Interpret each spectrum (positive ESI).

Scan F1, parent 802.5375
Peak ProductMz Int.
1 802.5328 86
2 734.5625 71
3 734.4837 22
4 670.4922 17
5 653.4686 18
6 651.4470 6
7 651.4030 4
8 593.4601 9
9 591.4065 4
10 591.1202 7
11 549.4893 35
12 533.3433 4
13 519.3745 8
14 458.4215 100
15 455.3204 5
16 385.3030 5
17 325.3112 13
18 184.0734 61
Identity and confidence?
Level 3: PC 38:8 | C46H76NO8P | [M+H]+. Eluted at 307 s.
Assigned peaks: 802.5328 C46H77NO8P+ precursor; 653.4686 C41H66O4P+; 651.4470 C44H59O4+; 651.4030 C36H60O8P+; 593.4601 C39H61O4+; 549.4893 C35H65O4+; 533.3433 C31H50O5P+; 458.4215 C27H56NO4+; 325.3112 C21H41O2+; 184.0734 C5H15NO4P+

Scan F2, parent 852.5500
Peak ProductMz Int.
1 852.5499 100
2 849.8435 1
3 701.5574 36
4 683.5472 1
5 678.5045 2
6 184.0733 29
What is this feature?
Fragments are those of a phosphatidylcholine. Mass fits PC 42:11, C50H78NO8P, as [M+H]+. Only the total of carbons and double bonds is known. Eluted at 310 s.
Assigned peaks: 852.5499 C50H79NO8P+ precursor; 701.5574 C47H73O4+; 678.5045 C43H69NO3P+; 184.0733 C5H15NO4P+

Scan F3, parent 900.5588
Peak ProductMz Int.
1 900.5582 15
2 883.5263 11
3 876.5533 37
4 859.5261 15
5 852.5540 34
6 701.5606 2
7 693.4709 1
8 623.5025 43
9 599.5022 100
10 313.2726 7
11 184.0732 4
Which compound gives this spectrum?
PI 38:6, C47H79O13P, [M+NH4]+; phosphatidylinositol by its class-specific fragments. Sum composition; the individual chains are not resolved. Eluted at 310 s.
Assigned peaks: 900.5582 C47H83NO13P+ precursor; 859.5261 C44H78NO13P+•; 599.5022 C39H67O4+

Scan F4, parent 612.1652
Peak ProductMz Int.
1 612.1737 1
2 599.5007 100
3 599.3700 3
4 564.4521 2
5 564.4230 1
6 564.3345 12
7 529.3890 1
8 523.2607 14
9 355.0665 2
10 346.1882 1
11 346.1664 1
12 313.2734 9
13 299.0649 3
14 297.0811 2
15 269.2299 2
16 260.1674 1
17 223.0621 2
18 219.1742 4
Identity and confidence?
No confident match or formula. Eluted at 317 s.

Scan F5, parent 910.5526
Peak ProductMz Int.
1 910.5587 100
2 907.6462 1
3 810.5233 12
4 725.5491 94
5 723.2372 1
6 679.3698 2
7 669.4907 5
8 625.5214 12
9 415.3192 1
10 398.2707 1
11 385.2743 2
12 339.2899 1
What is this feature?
PS 46:11, C52H80NO10P, [M+H]+; phosphatidylserine by its class-specific fragments. Eluted at 323 s.

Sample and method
Species: Mus musculus
Sex: female
Method: QTOF positive mode
Time: 1 year old
Genotype: ABCA1/ABCG1 double knockout, macrophage specific (LysM Cre)
Material: retinal tissue
Project: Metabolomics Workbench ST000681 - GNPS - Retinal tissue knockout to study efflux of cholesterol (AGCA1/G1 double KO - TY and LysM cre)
